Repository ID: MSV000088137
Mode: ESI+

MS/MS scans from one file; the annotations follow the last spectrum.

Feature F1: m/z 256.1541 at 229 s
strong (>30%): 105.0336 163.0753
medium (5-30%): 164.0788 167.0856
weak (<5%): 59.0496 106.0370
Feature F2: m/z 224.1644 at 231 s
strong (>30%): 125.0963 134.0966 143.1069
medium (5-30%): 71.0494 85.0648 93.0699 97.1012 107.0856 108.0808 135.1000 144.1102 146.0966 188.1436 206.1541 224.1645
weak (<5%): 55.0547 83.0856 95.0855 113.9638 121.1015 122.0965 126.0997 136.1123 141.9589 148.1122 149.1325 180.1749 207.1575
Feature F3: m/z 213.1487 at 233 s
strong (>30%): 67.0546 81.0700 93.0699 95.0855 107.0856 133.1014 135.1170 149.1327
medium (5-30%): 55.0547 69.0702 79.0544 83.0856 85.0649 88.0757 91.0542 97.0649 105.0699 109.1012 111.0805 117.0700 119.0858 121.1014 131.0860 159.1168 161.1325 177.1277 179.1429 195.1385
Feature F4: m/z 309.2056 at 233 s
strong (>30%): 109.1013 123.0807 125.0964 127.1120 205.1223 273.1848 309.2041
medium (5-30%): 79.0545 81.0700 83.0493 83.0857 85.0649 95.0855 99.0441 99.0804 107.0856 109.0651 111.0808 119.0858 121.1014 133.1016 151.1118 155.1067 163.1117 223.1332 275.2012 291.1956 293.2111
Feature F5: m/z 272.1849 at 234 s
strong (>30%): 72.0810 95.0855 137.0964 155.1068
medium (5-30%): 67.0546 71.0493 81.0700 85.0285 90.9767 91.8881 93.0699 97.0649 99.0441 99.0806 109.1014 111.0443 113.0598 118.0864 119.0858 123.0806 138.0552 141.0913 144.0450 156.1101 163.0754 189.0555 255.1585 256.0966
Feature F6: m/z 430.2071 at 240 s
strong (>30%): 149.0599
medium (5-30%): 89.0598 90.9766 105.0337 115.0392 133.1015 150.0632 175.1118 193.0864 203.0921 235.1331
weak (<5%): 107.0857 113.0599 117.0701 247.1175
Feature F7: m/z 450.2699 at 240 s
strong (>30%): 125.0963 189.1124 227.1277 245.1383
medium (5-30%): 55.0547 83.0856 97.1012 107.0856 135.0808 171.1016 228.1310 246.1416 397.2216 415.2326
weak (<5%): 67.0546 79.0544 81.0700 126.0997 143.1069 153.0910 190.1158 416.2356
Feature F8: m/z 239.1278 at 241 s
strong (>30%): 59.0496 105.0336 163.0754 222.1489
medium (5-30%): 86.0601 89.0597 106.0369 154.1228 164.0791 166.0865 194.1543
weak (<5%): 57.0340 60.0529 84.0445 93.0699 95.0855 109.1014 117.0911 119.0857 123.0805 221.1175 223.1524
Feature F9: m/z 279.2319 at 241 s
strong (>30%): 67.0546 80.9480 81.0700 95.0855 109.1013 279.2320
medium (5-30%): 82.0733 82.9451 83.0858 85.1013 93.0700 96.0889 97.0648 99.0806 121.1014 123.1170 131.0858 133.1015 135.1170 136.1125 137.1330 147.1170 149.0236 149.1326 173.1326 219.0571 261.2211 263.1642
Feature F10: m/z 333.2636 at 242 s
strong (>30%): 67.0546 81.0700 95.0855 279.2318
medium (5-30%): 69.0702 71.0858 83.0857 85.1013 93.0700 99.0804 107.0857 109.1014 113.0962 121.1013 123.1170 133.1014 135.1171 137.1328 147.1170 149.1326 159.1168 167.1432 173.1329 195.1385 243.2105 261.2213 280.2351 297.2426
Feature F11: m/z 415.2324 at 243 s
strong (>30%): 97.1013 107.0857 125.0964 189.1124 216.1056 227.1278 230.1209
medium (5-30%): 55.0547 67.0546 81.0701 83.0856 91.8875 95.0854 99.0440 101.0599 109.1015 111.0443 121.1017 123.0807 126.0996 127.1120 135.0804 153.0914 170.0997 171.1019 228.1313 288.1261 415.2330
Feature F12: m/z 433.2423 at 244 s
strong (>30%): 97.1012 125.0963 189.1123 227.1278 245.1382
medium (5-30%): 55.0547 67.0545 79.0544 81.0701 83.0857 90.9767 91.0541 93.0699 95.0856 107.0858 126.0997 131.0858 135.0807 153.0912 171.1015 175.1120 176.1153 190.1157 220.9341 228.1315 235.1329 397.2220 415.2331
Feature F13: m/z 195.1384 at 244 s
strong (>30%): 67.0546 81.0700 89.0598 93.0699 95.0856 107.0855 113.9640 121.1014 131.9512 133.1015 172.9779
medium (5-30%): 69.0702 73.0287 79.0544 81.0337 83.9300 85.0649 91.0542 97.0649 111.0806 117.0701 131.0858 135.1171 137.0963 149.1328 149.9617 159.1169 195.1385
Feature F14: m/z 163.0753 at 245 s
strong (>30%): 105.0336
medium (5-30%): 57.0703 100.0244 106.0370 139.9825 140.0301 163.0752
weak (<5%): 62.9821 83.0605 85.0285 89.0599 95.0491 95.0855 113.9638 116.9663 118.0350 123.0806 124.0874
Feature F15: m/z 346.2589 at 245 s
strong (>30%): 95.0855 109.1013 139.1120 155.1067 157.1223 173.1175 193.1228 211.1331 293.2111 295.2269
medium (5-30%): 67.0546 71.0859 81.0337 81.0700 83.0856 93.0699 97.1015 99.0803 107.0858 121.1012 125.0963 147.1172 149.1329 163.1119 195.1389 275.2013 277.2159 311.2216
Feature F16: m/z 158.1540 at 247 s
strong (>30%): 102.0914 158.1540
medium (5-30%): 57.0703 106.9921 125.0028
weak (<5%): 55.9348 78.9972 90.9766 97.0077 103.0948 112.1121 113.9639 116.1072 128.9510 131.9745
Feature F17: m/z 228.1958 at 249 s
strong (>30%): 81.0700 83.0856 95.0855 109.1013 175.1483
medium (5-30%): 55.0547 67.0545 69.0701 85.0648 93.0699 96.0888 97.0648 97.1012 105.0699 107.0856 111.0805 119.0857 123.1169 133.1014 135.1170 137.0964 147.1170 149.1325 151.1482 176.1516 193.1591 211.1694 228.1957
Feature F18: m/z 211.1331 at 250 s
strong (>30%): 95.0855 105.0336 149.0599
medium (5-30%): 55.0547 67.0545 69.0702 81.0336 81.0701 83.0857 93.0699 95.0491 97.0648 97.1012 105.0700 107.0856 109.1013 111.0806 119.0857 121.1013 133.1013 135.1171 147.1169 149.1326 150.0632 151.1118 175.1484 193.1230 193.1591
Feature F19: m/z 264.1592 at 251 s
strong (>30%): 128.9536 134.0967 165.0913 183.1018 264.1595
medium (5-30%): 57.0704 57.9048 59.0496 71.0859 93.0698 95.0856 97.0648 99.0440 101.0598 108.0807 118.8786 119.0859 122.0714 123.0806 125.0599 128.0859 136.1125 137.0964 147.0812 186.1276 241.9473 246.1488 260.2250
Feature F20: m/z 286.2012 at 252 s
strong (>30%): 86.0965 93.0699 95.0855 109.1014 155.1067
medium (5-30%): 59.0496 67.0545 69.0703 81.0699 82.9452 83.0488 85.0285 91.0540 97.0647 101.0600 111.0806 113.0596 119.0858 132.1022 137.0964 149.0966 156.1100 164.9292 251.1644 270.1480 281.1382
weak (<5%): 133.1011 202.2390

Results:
F1 (256.1541): The ion is C13H22NO4+. Likely class: Benzene and substituted derivatives. Confidence 1.00.
Assigned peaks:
  59.0496 = C3H7O+
  105.0336 = C7H5O+
  163.0753 = C10H11O2+ (loss of C3H11NO2)
  167.0856 = C13H11+ (loss of H11NO4)
F2 (224.1644): The ion is C13H22NO2+.
Assigned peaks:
  71.0494 = C4H7O+
  83.0856 = C6H11+
  85.0648 = C5H9O+
  93.0699 = C7H9+
  97.1012 = C7H13+
  107.0856 = C8H11+
  108.0808 = C7H10N+
  122.0965 = C8H12N+
  125.0963 = C8H13O+ (loss of C5H9NO)
  134.0966 = C9H12N+ (loss of C4H10O2)
  143.1069 = C8H15O2+ (loss of C5H7N)
  146.0966 = C10H12N+ (loss of C3H10O2)
  149.1325 = C11H17+ (loss of C2H5NO2)
  180.1749 = C12H22N+ (loss of CO2)
  188.1436 = C13H18N+ (loss of 2 H2O)
  206.1541 = C13H20NO+ (loss of H2O)
  224.1645 = precursor
F3 (213.1487): The ion is C12H21O3+. Confidence 1.00.
Assigned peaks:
  55.0547 = C4H7+
  67.0546 = C5H7+
  69.0702 = C5H9+
  79.0544 = C6H7+
  81.0700 = C6H9+
  83.0856 = C6H11+
  85.0649 = C5H9O+
  91.0542 = C7H7+
  93.0699 = C7H9+
  95.0855 = C7H11+
  97.0649 = C6H9O+
  105.0699 = C8H9+
  107.0856 = C8H11+
  109.1012 = C8H13+
  111.0805 = C7H11O+
  117.0700 = C9H9+ (loss of C3H12O3)
  119.0858 = C9H11+ (loss of C3H10O3)
  121.1014 = C9H13+ (loss of C3H8O3)
  131.0860 = C10H11+ (loss of C2H10O3)
  133.1014 = C10H13+ (loss of C2H8O3)
  135.1170 = C10H15+ (loss of C2H6O3)
  149.1327 = C11H17+ (loss of CH2O2 + H2O)
  159.1168 = C12H15+ (loss of 3 H2O)
  177.1277 = C12H17O+ (loss of 2 H2O)
  195.1385 = C12H19O2+ (loss of H2O)
F4 (309.2056): Unassigned.
F5 (272.1849): Ion C14H26NO4+, likely [M+H]+ of C14H25NO4; structure open. Likely class: Carboxylic acids and derivatives.
Assigned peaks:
  67.0546 = C5H7+
  71.0493 = C4H7O+
  72.0810 = C4H10N+
  81.0700 = C6H9+
  85.0285 = C4H5O2+
  93.0699 = C7H9+
  95.0855 = C7H11+
  97.0649 = C6H9O+
  99.0441 = C5H7O2+
  99.0806 = C6H11O+
  109.1014 = C8H13+
  111.0443 = C6H7O2+
  113.0598 = C6H9O2+
  118.0864 = C5H12NO2+
  119.0858 = C9H11+
  123.0806 = C8H11O+
  137.0964 = C9H13O+
  138.0552 = C7H8NO2+
  141.0913 = C8H13O2+
  155.1068 = C9H15O2+
  255.1585 = C14H23O4+ (loss of NH3)
F6 (430.2071): Ion C20H32NO9+, likely [M+NH4]+ of C20H28O9; structure open. Likely class: Benzene and substituted derivatives.
Assigned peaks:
  89.0598 = C4H9O2+
  105.0337 = C7H5O+
  115.0392 = C5H7O3+
  133.1015 = C10H13+
  149.0599 = C9H9O2+
  175.1118 = C12H15O+
  193.0864 = C11H13O3+
  203.0921 = C9H15O5+
  235.1331 = C14H19O3+
  247.1175 = C11H19O6+
Possible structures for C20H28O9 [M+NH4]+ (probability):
  O=C(CCCC(=O)OCCOCCOC(=O)c1ccccc1)OCCOCCO (in silico): 0.12
  not listed: 0.88
F7 (450.2699): Best ion formula, uncertain: C21H40NO9+.
Assigned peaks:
  55.0547 = C4H7+
  83.0856 = C6H11+
  97.1012 = C7H13+
  107.0856 = C8H11+
  125.0963 = C8H13O+
  135.0808 = C9H11O+
  171.1016 = C9H15O3+
  189.1124 = C9H17O4+
  227.1277 = C12H19O4+
  245.1383 = C12H21O5+
  397.2216 = C21H33O7+ (loss of 2 H2O + NH3)
  415.2326 = C21H35O8+ (loss of H2O + NH3)
F8 (239.1278): Ion C13H19O4+, likely [M+H]+ of C13H18O4; structure open. Likely class: Benzene and substituted derivatives. Confidence 0.97.
Assigned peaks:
  57.0340 = C3H5O+
  59.0496 = C3H7O+
  89.0597 = C4H9O2+
  105.0336 = C7H5O+
  123.0805 = C8H11O+
  163.0754 = C10H11O2+ (loss of C3H8O2)
Possible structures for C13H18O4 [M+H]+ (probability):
  1-(2-hydroxypropoxy)propan-2-yl benzoate, CC(O)COCC(C)OC(=O)c1ccccc1: 0.10
  not listed: 0.90
F9 (279.2319): The ion is C18H31O2+. Likely class: Fatty Acyls.
Assigned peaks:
  67.0546 = C5H7+
  81.0700 = C6H9+
  83.0858 = C6H11+
  85.1013 = C6H13+
  93.0700 = C7H9+
  95.0855 = C7H11+
  97.0648 = C6H9O+
  99.0806 = C6H11O+
  109.1013 = C8H13+
  121.1014 = C9H13+
  123.1170 = C9H15+
  131.0858 = C10H11+
  133.1015 = C10H13+
  135.1170 = C10H15+
  137.1330 = C10H17+
  147.1170 = C11H15+
  149.1326 = C11H17+
  261.2211 = C18H29O+ (loss of H2O)
  279.2320 = precursor
F10 (333.2636): Ion C18H37O5+, likely [M+H]+ of C18H36O5; structure open. Likely class: Fatty Acyls. Confidence 0.98.
Assigned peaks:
  67.0546 = C5H7+
  69.0702 = C5H9+
  71.0858 = C5H11+
  81.0700 = C6H9+
  83.0857 = C6H11+
  85.1013 = C6H13+
  93.0700 = C7H9+
  95.0855 = C7H11+
  99.0804 = C6H11O+
  107.0857 = C8H11+
  109.1014 = C8H13+
  113.0962 = C7H13O+
  121.1013 = C9H13+
  123.1170 = C9H15+
  133.1014 = C10H13+
  135.1171 = C10H15+
  137.1328 = C10H17+
  147.1170 = C11H15+
  149.1326 = C11H17+
  159.1168 = C12H15+
  167.1432 = C11H19O+
  173.1329 = C13H17+
  243.2105 = C18H27+ (loss of H10O5)
  261.2213 = C18H29O+ (loss of H8O4)
  279.2318 = C18H31O2+ (loss of 3 H2O)
  297.2426 = C18H33O3+ (loss of 2 H2O)
Possible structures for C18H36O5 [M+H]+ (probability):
  CCCCCC(O)C(O)CC(O)CCCCCCCCC(=O)O (in silico): 0.05
  9,10,13-trihydroxystearic acid, CCCCCC(O)CCC(O)C(O)CCCCCCCC(=O)O: 0.04
  9,12,13-trihydroxyoctadecanoic acid, CCCCCC(O)C(O)CCC(O)CCCCCCCC(=O)O (in silico): 0.03
  not listed: 0.88
F11 (415.2324): The ion is C21H35O8+. Confidence 0.94.
Assigned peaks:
  55.0547 = C4H7+
  67.0546 = C5H7+
  81.0701 = C6H9+
  83.0856 = C6H11+
  95.0854 = C7H11+
  97.1013 = C7H13+
  99.0440 = C5H7O2+
  101.0599 = C5H9O2+
  107.0857 = C8H11+
  109.1015 = C8H13+
  111.0443 = C6H7O2+
  121.1017 = C9H13+
  123.0807 = C8H11O+
  125.0964 = C8H13O+
  127.1120 = C8H15O+
  135.0804 = C9H11O+
  153.0914 = C9H13O2+
  171.1019 = C9H15O3+
  189.1124 = C9H17O4+
  227.1278 = C12H19O4+
  415.2330 = precursor
F12 (433.2423): Best ion formula, uncertain: C21H37O9+.
Assigned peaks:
  55.0547 = C4H7+
  67.0545 = C5H7+
  79.0544 = C6H7+
  81.0701 = C6H9+
  83.0857 = C6H11+
  91.0541 = C7H7+
  93.0699 = C7H9+
  95.0856 = C7H11+
  97.1012 = C7H13+
  107.0858 = C8H11+
  125.0963 = C8H13O+
  131.0858 = C10H11+
  135.0807 = C9H11O+
  153.0912 = C9H13O2+
  171.1015 = C9H15O3+
  175.1120 = C12H15O+
  189.1123 = C9H17O4+
  227.1278 = C12H19O4+
  235.1329 = C14H19O3+
  245.1382 = C12H21O5+
  397.2220 = C21H33O7+ (loss of 2 H2O)
  415.2331 = C21H35O8+ (loss of H2O)
F13 (195.1384): The ion is C12H19O2+.
Assigned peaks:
  67.0546 = C5H7+
  69.0702 = C5H9+
  73.0287 = C3H5O2+
  79.0544 = C6H7+
  81.0337 = C5H5O+
  81.0700 = C6H9+
  85.0649 = C5H9O+
  91.0542 = C7H7+
  93.0699 = C7H9+
  95.0856 = C7H11+
  97.0649 = C6H9O+ (loss of C6H10O)
  107.0855 = C8H11+ (loss of C4H8O2)
  111.0806 = C7H11O+ (loss of C5H8O)
  117.0701 = C9H9+ (loss of C3H10O2)
  121.1014 = C9H13+ (loss of C3H6O2)
  131.0858 = C10H11+ (loss of C2H8O2)
  133.1015 = C10H13+ (loss of C2H6O2)
  135.1171 = C10H15+ (loss of C2H4O2)
  137.0963 = C9H13O+ (loss of C3H6O)
  149.1328 = C11H17+ (loss of CH2O2)
  159.1169 = C12H15+ (loss of 2 H2O)
  195.1385 = precursor
F14 (163.0753): The ion is C10H11O2+.
Assigned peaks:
  95.0491 = C6H7O+ (loss of C4H4O)
  105.0336 = C7H5O+ (loss of C3H6O)
  163.0752 = precursor
Possible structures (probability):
  3-hydroxypropyl benzoate, O=C(OCCCO)c1ccccc1 as [M+H-H2O]+: 0.05
  Benzoylacetone, CC(=O)CC(=O)c1ccccc1 as [M+H]+: 0.05
  Allyl benzoate, C=CCOC(=O)c1ccccc1 as [M+H]+: 0.04
  not listed: 0.86
F15 (346.2589): Ion C18H36NO5+, likely [M+NH4]+ of C18H32O5; structure open.
Assigned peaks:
  67.0546 = C5H7+
  71.0859 = C5H11+
  81.0337 = C5H5O+
  81.0700 = C6H9+
  83.0856 = C6H11+
  93.0699 = C7H9+
  95.0855 = C7H11+
  97.1015 = C7H13+
  99.0803 = C6H11O+
  107.0858 = C8H11+
  109.1013 = C8H13+
  121.1012 = C9H13+
  125.0963 = C8H13O+
  139.1120 = C9H15O+
  147.1172 = C11H15+
  149.1329 = C11H17+
  155.1067 = C9H15O2+
  157.1223 = C9H17O2+
  163.1119 = C11H15O+
  173.1175 = C9H17O3+
  275.2013 = C18H27O2+ (loss of H9NO3)
  293.2111 = C18H29O3+ (loss of 2 H2O + NH3)
  311.2216 = C18H31O4+ (loss of H2O + NH3)
F16 (158.1540): The ion is C9H20NO+. Confidence 1.00.
Assigned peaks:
  57.0703 = C4H9+
  102.0914 = C5H12NO+ (loss of C4H8)
  158.1540 = precursor
F17 (228.1958): The ion is C13H26NO2+. Likely class: Fatty Acyls.
Assigned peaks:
  55.0547 = C4H7+
  67.0545 = C5H7+
  69.0701 = C5H9+
  81.0700 = C6H9+
  83.0856 = C6H11+
  85.0648 = C5H9O+
  93.0699 = C7H9+
  95.0855 = C7H11+
  97.0648 = C6H9O+
  97.1012 = C7H13+
  105.0699 = C8H9+
  107.0856 = C8H11+
  109.1013 = C8H13+
  111.0805 = C7H11O+
  119.0857 = C9H11+
  123.1169 = C9H15+
  133.1014 = C10H13+ (loss of C3H13NO2)
  135.1170 = C10H15+ (loss of C3H11NO2)
  147.1170 = C11H15+ (loss of C2H11NO2)
  149.1325 = C11H17+ (loss of C2H9NO2)
  151.1482 = C11H19+ (loss of C2H7NO2)
  175.1483 = C13H19+ (loss of 2 H2O + NH3)
  193.1591 = C13H21O+ (loss of H2O + NH3)
  211.1694 = C13H23O2+ (loss of NH3)
  228.1957 = precursor
F18 (211.1331): The ion is C12H19O3+.
Assigned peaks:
  55.0547 = C4H7+
  67.0545 = C5H7+
  69.0702 = C5H9+
  81.0336 = C5H5O+
  81.0701 = C6H9+
  83.0857 = C6H11+
  93.0699 = C7H9+
  95.0491 = C6H7O+
  95.0855 = C7H11+
  97.0648 = C6H9O+
  97.1012 = C7H13+
  105.0336 = C7H5O+
  105.0700 = C8H9+
  107.0856 = C8H11+
  109.1013 = C8H13+
  111.0806 = C7H11O+
  119.0857 = C9H11+ (loss of C3H8O3)
  121.1013 = C9H13+ (loss of C3H6O3)
  133.1013 = C10H13+ (loss of C2H6O3)
  135.1171 = C10H15+ (loss of C2H4O3)
  147.1169 = C11H15+ (loss of CH2O2 + H2O)
  149.0599 = C9H9O2+ (loss of C3H10O)
  149.1326 = C11H17+ (loss of CH2O3)
  151.1118 = C10H15O+ (loss of C2H4O2)
  193.1230 = C12H17O2+ (loss of H2O)
F19 (264.1592): The ion is C15H22NO3+. Confidence 0.99.
Assigned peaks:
  57.0704 = C4H9+
  59.0496 = C3H7O+
  71.0859 = C5H11+
  93.0698 = C7H9+
  95.0856 = C7H11+
  97.0648 = C6H9O+
  99.0440 = C5H7O2+
  101.0598 = C5H9O2+
  108.0807 = C7H10N+
  119.0859 = C9H11+
  123.0806 = C8H11O+
  125.0599 = C7H9O2+
  134.0967 = C9H12N+
  136.1125 = C9H14N+
  137.0964 = C9H13O+
  147.0812 = C10H11O+
  165.0913 = C10H13O2+ (loss of C5H9NO)
  183.1018 = C10H15O3+ (loss of C5H7N)
  186.1276 = C13H16N+ (loss of C2H6O3)
  246.1488 = C15H20NO2+ (loss of H2O)
  264.1595 = precursor
F20 (286.2012): The ion is C15H28NO4+. Likely class: Carboxylic acids and derivatives. Confidence 1.00.
Assigned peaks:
  59.0496 = C3H7O+
  67.0545 = C5H7+
  69.0703 = C5H9+
  81.0699 = C6H9+
  83.0488 = C5H7O+
  85.0285 = C4H5O2+
  86.0965 = C5H12N+
  91.0540 = C7H7+
  93.0699 = C7H9+
  95.0855 = C7H11+
  97.0647 = C6H9O+
  101.0600 = C5H9O2+
  109.1014 = C8H13+
  111.0806 = C7H11O+
  113.0596 = C6H9O2+
  119.0858 = C9H11+
  132.1022 = C6H14NO2+
  133.1011 = C10H13+
  137.0964 = C9H13O+
  149.0966 = C10H13O+
  155.1067 = C9H15O2+
  251.1644 = C15H23O3+ (loss of H2O + NH3)
